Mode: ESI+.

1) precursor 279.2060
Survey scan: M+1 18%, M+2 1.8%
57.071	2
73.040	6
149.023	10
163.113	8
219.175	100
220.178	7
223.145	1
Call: Likely formula C16H26N2O2 ([M+H]+, ion C16H27N2O2+). Likely class: Benzene and substituted derivatives. Confidence 0.97. Elutes at 15.3 min. CE 30.
Candidates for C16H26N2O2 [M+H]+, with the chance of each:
  (3,5-ditert-butyl-4-hydroxyphenyl)methylurea, CC(C)(C)c1cc(CNC(N)=O)cc(C(C)(C)C)c1O, p=30%
  CN(Cc1cc(C(C)(C)C)c(O)c(C(C)(C)C)c1)N=O (in silico), p=9%
  something else, p=61%
Assigned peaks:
  73.040 C2H5N2O+
  163.113 C11H15O+
  219.175 C15H23O+

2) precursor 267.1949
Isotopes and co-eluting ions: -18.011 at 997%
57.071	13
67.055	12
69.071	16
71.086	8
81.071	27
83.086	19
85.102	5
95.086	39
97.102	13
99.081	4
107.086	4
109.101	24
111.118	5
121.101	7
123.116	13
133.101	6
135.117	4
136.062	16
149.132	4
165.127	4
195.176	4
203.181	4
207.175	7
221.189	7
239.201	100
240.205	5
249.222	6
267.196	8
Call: The ion is C16H27O3+. Confidence 1.00. Elutes at 15.3 min. CE 30.
Assigned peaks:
  57.071 C4H9+
  67.055 C5H7+
  69.071 C5H9+
  71.086 C5H11+
  81.071 C6H9+
  83.086 C6H11+
  85.102 C6H13+
  95.086 C7H11+
  97.102 C7H13+
  109.101 C8H13+
  111.118 C8H15+
  121.101 C9H13+
  123.116 C9H15+
  133.101 C10H13+
  135.117 C10H15+
  203.181 C15H23+
  207.175 C14H23O+
  239.201 C15H27O2+
  267.196 C16H27O3+ precursor

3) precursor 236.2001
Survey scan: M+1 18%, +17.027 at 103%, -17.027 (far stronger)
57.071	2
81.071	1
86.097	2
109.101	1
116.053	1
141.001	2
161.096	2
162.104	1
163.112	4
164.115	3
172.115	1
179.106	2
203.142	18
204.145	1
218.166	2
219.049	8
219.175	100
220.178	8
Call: The ion is C15H26NO+. Confidence 1.00. Elutes at 15.8 min. CE 30.
Candidates, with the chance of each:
  2-(aminomethyl)-3,5-ditert-butyl-phenol, CC(C)(C)c1cc(O)c(CN)c(C(C)(C)C)c1 as [M+H]+, p=24%
  3,5-Di-tert-butylbenzaldehyde, CC(C)(C)c1cc(C=O)cc(C(C)(C)C)c1 as [M+NH4]+, p=21%
  4-(aminomethyl)-2,6-ditert-butylphenol, CC(C)(C)c1cc(CN)cc(C(C)(C)C)c1O as [M+H]+, p=10%
  something else, p=45%
Assigned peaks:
  219.175 C15H23O+

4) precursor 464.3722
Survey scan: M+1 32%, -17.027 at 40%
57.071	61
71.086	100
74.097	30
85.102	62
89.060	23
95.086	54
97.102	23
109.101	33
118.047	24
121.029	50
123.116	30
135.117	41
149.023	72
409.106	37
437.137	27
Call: The ion is C28H50NO4+. Confidence 1.00. Elutes at 15.6 min. CE 30.
Assigned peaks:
  57.071 C4H9+
  71.086 C5H11+
  85.102 C6H13+
  95.086 C7H11+
  97.102 C7H13+
  109.101 C8H13+
  121.029 C7H5O2+
  123.116 C9H15+
  135.117 C10H15+
  149.023 C8H5O3+

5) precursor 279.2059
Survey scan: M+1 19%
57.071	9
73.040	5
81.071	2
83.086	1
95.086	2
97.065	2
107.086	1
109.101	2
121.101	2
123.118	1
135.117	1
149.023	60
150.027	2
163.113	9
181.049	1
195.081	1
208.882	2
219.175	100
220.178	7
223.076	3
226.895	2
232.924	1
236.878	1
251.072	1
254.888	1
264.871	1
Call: Likely formula C16H26N2O2 ([M+H]+, ion C16H27N2O2+). Likely class: Benzene and substituted derivatives. Confidence 0.97. Elutes at 15.9 min. CE 30.
Candidates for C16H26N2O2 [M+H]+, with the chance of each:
  (3,5-ditert-butyl-4-hydroxyphenyl)methylurea, CC(C)(C)c1cc(CNC(N)=O)cc(C(C)(C)C)c1O, p=26%
  CN(Cc1cc(C(C)(C)C)c(O)c(C(C)(C)C)c1)N=O (in silico), p=12%
  something else, p=62%
Assigned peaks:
  57.071 C4H9+
  73.040 C2H5N2O+
  163.113 C11H15O+
  219.175 C15H23O+

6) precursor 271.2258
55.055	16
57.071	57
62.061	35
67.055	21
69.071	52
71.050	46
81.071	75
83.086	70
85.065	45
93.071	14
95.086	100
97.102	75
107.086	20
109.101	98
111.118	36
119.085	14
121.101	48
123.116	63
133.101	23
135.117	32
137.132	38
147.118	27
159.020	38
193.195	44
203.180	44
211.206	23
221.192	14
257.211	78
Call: Likely formula C16H30O3 ([M+H]+, ion C16H31O3+). Likely class: Fatty Acyls. Confidence 0.95. Elutes at 15.4 min. CE 30.
Assigned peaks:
  55.055 C4H7+
  57.071 C4H9+
  67.055 C5H7+
  69.071 C5H9+
  71.050 C4H7O+
  81.071 C6H9+
  83.086 C6H11+
  85.065 C5H9O+
  93.071 C7H9+
  95.086 C7H11+
  97.102 C7H13+
  107.086 C8H11+
  109.101 C8H13+
  111.118 C8H15+
  119.085 C9H11+
  121.101 C9H13+
  123.116 C9H15+
  133.101 C10H13+
  135.117 C10H15+
  137.132 C10H17+
  147.118 C11H15+
  193.195 C14H25+
  203.180 C15H23+
  211.206 C14H27O+
  257.211 C15H29O3+

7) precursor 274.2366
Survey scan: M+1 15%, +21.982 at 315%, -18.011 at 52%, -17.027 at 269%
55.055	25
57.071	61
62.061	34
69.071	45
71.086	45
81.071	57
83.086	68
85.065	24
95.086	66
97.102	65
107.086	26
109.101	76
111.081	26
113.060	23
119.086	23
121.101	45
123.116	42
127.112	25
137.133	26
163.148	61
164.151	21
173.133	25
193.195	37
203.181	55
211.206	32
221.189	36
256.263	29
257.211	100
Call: The ion is C15H32NO3+. Confidence 0.99. Elutes at 15.4 min. CE 30.
Assigned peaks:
  55.055 C4H7+
  57.071 C4H9+
  69.071 C5H9+
  71.086 C5H11+
  81.071 C6H9+
  83.086 C6H11+
  85.065 C5H9O+
  95.086 C7H11+
  97.102 C7H13+
  107.086 C8H11+
  109.101 C8H13+
  111.081 C7H11O+
  113.060 C6H9O2+
  119.086 C9H11+
  121.101 C9H13+
  123.116 C9H15+
  127.112 C8H15O+
  137.133 C10H17+
  163.148 C12H19+
  193.195 C14H25+
  203.181 C15H23+
  211.206 C14H27O+
  257.211 C15H29O3+

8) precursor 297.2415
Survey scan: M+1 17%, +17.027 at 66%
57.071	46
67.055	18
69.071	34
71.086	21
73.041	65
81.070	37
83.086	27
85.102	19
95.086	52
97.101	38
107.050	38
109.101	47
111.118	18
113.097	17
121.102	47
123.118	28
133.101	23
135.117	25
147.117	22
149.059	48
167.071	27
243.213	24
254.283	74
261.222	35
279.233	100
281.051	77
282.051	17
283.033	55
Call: The ion is C18H33O3+. Confidence 1.00. Elutes at 15.9 min. CE 30.
Assigned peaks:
  57.071 C4H9+
  67.055 C5H7+
  69.071 C5H9+
  71.086 C5H11+
  81.070 C6H9+
  83.086 C6H11+
  85.102 C6H13+
  95.086 C7H11+
  97.101 C7H13+
  107.050 C7H7O+
  109.101 C8H13+
  111.118 C8H15+
  113.097 C7H13O+
  121.102 C9H13+
  123.118 C9H15+
  133.101 C10H13+
  135.117 C10H15+
  147.117 C11H15+
  261.222 C18H29O+
  279.233 C18H31O2+

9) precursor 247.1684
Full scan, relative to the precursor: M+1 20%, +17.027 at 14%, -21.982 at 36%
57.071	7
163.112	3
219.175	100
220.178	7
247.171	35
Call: The ion is C16H23O2+. Confidence 0.99. Elutes at 15.7 min. CE 30.
Candidates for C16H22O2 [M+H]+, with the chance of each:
  CC(C)(C)c1cc(C=O)c(C(C)(C)C)cc1C=O (in silico), p=11%
  something else, p=89%
Assigned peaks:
  57.071 C4H9+
  219.175 C15H23O+
  247.171 C16H23O2+ precursor

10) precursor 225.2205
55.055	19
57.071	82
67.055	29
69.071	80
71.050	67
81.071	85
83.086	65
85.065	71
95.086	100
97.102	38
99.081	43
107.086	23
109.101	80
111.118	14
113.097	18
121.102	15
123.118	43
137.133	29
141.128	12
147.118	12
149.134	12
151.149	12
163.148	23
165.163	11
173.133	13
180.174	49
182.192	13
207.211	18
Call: The ion is C15H29O+. Confidence 1.00. Elutes at 16.0 min. CE 30.
Candidates, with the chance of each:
  pentadec-2-en-4-one, CC=CC(=O)CCCCCCCCCCC as [M+H]+, p=8%
  2-hydroxypentadecan-4-one, CCCCCCCCCCCC(=O)CC(C)O as [M+H-H2O]+, p=4%
  1-hydroxypentadecan-4-one, CCCCCCCCCCCC(=O)CCCO as [M+H-H2O]+, p=3%
  pentadec-3-en-2-one, CCCCCCCCCCCC=CC(C)=O as [M+H]+, p=3%
  something else, p=82%
Assigned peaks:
  55.055 C4H7+
  57.071 C4H9+
  67.055 C5H7+
  69.071 C5H9+
  71.050 C4H7O+
  81.071 C6H9+
  83.086 C6H11+
  85.065 C5H9O+
  95.086 C7H11+
  97.102 C7H13+
  99.081 C6H11O+
  107.086 C8H11+
  109.101 C8H13+
  111.118 C8H15+
  113.097 C7H13O+
  121.102 C9H13+
  123.118 C9H15+
  137.133 C10H17+
  141.128 C9H17O+
  151.149 C11H19+
  163.148 C12H19+
  207.211 C15H27+

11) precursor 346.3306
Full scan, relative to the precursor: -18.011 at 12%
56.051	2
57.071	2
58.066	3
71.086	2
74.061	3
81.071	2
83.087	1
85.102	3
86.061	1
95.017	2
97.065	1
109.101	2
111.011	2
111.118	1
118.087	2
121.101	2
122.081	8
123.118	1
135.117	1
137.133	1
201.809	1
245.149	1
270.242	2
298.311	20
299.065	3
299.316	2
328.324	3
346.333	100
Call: The ion is C20H44NO3+. Confidence 0.99. Elutes at 16.0 min. CE 30.
Candidates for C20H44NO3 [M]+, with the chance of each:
  CCCCCCCCCCCCCCCC[N+](O)(CCO)CCO (in silico), p=10%
  something else, p=90%
Assigned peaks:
  56.051 C3H6N+
  57.071 C4H9+
  58.066 C3H8N+
  71.086 C5H11+
  74.061 C3H8NO+
  81.071 C6H9+
  85.102 C6H13+
  86.061 C4H8NO+
  97.065 C6H9O+
  109.101 C8H13+
  111.118 C8H15+
  118.087 C5H12NO2+
  121.101 C9H13+
  122.081 C4H12NO3+
  123.118 C9H15+
  135.117 C10H15+
  137.133 C10H17+
  298.311 C19H40NO+
  346.333 C20H44NO3+ precursor

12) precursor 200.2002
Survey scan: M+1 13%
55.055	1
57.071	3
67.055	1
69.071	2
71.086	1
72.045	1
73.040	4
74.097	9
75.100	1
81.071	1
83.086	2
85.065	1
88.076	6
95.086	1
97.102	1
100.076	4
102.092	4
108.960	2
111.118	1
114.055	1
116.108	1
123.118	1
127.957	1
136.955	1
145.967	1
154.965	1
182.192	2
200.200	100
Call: The ion is C12H26NO+. Confidence 0.93. Elutes at 15.7 min. CE 30.
Assigned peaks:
  55.055 C4H7+
  57.071 C4H9+
  67.055 C5H7+
  69.071 C5H9+
  71.086 C5H11+
  72.045 C3H6NO+
  74.097 C4H12N+
  81.071 C6H9+
  83.086 C6H11+
  85.065 C5H9O+
  88.076 C4H10NO+
  95.086 C7H11+
  97.102 C7H13+
  100.076 C5H10NO+
  102.092 C5H12NO+
  111.118 C8H15+
  116.108 C6H14NO+
  123.118 C9H15+
  182.192 C12H24N+
  200.200 C12H26NO+ precursor

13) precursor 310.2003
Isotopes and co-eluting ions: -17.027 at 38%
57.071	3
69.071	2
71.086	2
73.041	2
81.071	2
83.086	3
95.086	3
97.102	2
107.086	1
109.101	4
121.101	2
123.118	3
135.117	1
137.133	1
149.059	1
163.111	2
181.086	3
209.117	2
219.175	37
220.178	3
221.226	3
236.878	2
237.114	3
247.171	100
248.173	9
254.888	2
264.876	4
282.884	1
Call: Likely formula C17H24O4 ([M+NH4]+, ion C17H28NO4+). Confidence 0.96. Elutes at 15.8 min. CE 30.
Assigned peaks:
  109.101 C8H13+
  219.175 C15H23O+
  247.171 C16H23O2+

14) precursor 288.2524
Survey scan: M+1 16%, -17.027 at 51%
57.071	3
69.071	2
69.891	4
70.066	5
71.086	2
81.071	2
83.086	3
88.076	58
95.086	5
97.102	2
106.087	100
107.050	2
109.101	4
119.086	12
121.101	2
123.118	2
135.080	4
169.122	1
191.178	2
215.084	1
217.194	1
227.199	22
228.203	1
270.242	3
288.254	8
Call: Level 2: Lauryl diethanolamide | C16H33NO3 | [M+H]+ | CCCCCCCCCCCC(=O)N(CCO)CCO Branching and double-bond position are not determined by this spectrum. Class: Lipids and lipid-like molecules > Fatty Acyls. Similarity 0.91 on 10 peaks. Elutes at 15.5 min. CE 30.
Assigned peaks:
  57.071 C4H9+
  70.066 C4H8N+
  71.086 C5H11+
  81.071 C6H9+
  83.086 C6H11+
  88.076 C4H10NO+
  95.086 C7H11+
  106.087 C4H12NO2+
  109.101 C8H13+
  288.254 C16H34NO3+ precursor

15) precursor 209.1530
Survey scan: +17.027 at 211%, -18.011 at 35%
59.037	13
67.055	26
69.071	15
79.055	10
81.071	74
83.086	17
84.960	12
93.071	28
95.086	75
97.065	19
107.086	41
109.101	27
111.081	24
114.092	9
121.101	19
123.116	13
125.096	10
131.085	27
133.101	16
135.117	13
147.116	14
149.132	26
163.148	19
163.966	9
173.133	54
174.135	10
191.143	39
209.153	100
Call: The ion is C13H21O2+. Confidence 1.00. Elutes at 15.6 min. CE 30.
Assigned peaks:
  67.055 C5H7+
  69.071 C5H9+
  79.055 C6H7+
  81.071 C6H9+
  83.086 C6H11+
  93.071 C7H9+
  95.086 C7H11+
  97.065 C6H9O+
  107.086 C8H11+
  109.101 C8H13+
  111.081 C7H11O+
  121.101 C9H13+
  123.116 C9H15+
  125.096 C8H13O+
  133.101 C10H13+
  135.117 C10H15+
  149.132 C11H17+
  163.148 C12H19+
  173.133 C13H17+
  191.143 C13H19O+
  209.153 C13H21O2+ precursor

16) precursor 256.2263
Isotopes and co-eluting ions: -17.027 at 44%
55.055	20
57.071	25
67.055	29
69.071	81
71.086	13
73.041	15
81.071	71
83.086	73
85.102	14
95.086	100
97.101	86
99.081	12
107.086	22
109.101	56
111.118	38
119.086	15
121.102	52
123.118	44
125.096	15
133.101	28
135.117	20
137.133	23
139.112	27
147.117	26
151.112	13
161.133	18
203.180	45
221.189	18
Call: The ion is C15H30NO2+. Confidence 1.00. Elutes at 16.0 min. CE 30.
Assigned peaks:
  55.055 C4H7+
  57.071 C4H9+
  67.055 C5H7+
  69.071 C5H9+
  71.086 C5H11+
  81.071 C6H9+
  83.086 C6H11+
  85.102 C6H13+
  95.086 C7H11+
  97.101 C7H13+
  99.081 C6H11O+
  107.086 C8H11+
  109.101 C8H13+
  111.118 C8H15+
  119.086 C9H11+
  121.102 C9H13+
  123.118 C9H15+
  125.096 C8H13O+
  133.101 C10H13+
  135.117 C10H15+
  137.133 C10H17+
  139.112 C9H15O+
  161.133 C12H17+
  203.180 C15H23+

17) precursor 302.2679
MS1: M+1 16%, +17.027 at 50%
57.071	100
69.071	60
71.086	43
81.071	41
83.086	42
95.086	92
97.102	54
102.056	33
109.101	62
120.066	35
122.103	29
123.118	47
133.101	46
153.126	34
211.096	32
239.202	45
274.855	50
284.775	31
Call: The ion is C17H36NO3+. Confidence 0.93. Elutes at 15.4 min. CE 30.
Assigned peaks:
  57.071 C4H9+
  69.071 C5H9+
  71.086 C5H11+
  81.071 C6H9+
  83.086 C6H11+
  95.086 C7H11+
  97.102 C7H13+
  109.101 C8H13+
  123.118 C9H15+
  133.101 C10H13+
  239.202 C15H27O2+

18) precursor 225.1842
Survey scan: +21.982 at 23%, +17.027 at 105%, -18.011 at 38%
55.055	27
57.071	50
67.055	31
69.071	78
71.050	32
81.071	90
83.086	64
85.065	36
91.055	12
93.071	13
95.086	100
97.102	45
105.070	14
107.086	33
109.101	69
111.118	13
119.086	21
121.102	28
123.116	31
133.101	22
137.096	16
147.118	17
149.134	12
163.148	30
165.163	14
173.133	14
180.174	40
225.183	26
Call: The ion is C14H25O2+. Confidence 1.00. Elutes at 15.9 min. CE 30.
Assigned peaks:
  55.055 C4H7+
  57.071 C4H9+
  67.055 C5H7+
  69.071 C5H9+
  71.050 C4H7O+
  81.071 C6H9+
  83.086 C6H11+
  85.065 C5H9O+
  91.055 C7H7+
  93.071 C7H9+
  95.086 C7H11+
  97.102 C7H13+
  105.070 C8H9+
  107.086 C8H11+
  109.101 C8H13+
  111.118 C8H15+
  119.086 C9H11+
  121.102 C9H13+
  123.116 C9H15+
  137.096 C9H13O+
  147.118 C11H15+
  149.134 C11H17+
  163.148 C12H19+
  173.133 C13H17+

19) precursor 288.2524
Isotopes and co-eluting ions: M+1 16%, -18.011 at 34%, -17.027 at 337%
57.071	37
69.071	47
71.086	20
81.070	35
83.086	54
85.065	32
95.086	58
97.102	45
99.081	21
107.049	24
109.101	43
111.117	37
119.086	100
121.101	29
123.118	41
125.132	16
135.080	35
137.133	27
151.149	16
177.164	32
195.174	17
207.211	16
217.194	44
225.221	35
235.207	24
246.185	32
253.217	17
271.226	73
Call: Likely formula C16H30O3 ([M+NH4]+, ion C16H34NO3+). Confidence 0.97. Elutes at 16.0 min. CE 30.
Assigned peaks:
  57.071 C4H9+
  69.071 C5H9+
  71.086 C5H11+
  81.070 C6H9+
  83.086 C6H11+
  85.065 C5H9O+
  95.086 C7H11+
  97.102 C7H13+
  99.081 C6H11O+
  107.049 C7H7O+
  109.101 C8H13+
  111.117 C8H15+
  119.086 C9H11+
  121.101 C9H13+
  123.118 C9H15+
  125.132 C9H17+
  135.080 C9H11O+
  137.133 C10H17+
  151.149 C11H19+
  177.164 C13H21+
  207.211 C15H27+
  225.221 C15H29O+
  235.207 C16H27O+
  253.217 C16H29O2+

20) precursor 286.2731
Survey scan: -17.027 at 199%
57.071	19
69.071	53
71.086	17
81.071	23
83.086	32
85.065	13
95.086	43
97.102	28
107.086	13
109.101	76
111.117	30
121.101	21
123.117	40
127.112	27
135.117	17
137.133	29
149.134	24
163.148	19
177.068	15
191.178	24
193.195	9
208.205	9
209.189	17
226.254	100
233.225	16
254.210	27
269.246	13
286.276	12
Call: The ion is C17H36NO2+. Confidence 0.99. Elutes at 15.7 min. CE 30.
Assigned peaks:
  57.071 C4H9+
  69.071 C5H9+
  71.086 C5H11+
  81.071 C6H9+
  83.086 C6H11+
  85.065 C5H9O+
  95.086 C7H11+
  97.102 C7H13+
  107.086 C8H11+
  109.101 C8H13+
  111.117 C8H15+
  121.101 C9H13+
  123.117 C9H15+
  127.112 C8H15O+
  135.117 C10H15+
  137.133 C10H17+
  149.134 C11H17+
  193.195 C14H25+
  226.254 C15H32N+
  286.276 C17H36NO2+ precursor

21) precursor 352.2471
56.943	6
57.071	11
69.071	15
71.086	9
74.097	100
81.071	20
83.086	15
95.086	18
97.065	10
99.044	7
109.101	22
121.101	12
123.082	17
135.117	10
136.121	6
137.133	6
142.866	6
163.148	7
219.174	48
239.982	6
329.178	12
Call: The ion is C20H34NO4+. Confidence 0.99. Elutes at 15.6 min. CE 30.
Assigned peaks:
  57.071 C4H9+
  69.071 C5H9+
  71.086 C5H11+
  81.071 C6H9+
  83.086 C6H11+
  95.086 C7H11+
  97.065 C6H9O+
  99.044 C5H7O2+
  109.101 C8H13+
  121.101 C9H13+
  123.082 C8H11O+
  135.117 C10H15+
  137.133 C10H17+
  163.148 C12H19+
  219.174 C15H23O+

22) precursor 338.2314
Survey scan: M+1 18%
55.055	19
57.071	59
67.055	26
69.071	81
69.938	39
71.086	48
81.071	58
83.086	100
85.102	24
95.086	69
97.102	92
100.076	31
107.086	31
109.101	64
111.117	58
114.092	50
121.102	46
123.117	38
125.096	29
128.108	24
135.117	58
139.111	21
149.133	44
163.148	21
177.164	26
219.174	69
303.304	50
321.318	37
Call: The ion is C19H32NO4+. Confidence 0.99. Elutes at 15.7 min. CE 30.
Assigned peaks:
  55.055 C4H7+
  57.071 C4H9+
  67.055 C5H7+
  69.071 C5H9+
  71.086 C5H11+
  81.071 C6H9+
  83.086 C6H11+
  85.102 C6H13+
  95.086 C7H11+
  97.102 C7H13+
  107.086 C8H11+
  109.101 C8H13+
  111.117 C8H15+
  121.102 C9H13+
  123.117 C9H15+
  125.096 C8H13O+
  135.117 C10H15+
  149.133 C11H17+
  163.148 C12H19+
  177.164 C13H21+

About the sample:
Species: Homo sapiens
Acquired on: Agilent 6545 QTOF
Material: breast cancer cells
Genotype: control (empty vector)
Extract: 80% methanol
Strain: MDA-MB-231
Run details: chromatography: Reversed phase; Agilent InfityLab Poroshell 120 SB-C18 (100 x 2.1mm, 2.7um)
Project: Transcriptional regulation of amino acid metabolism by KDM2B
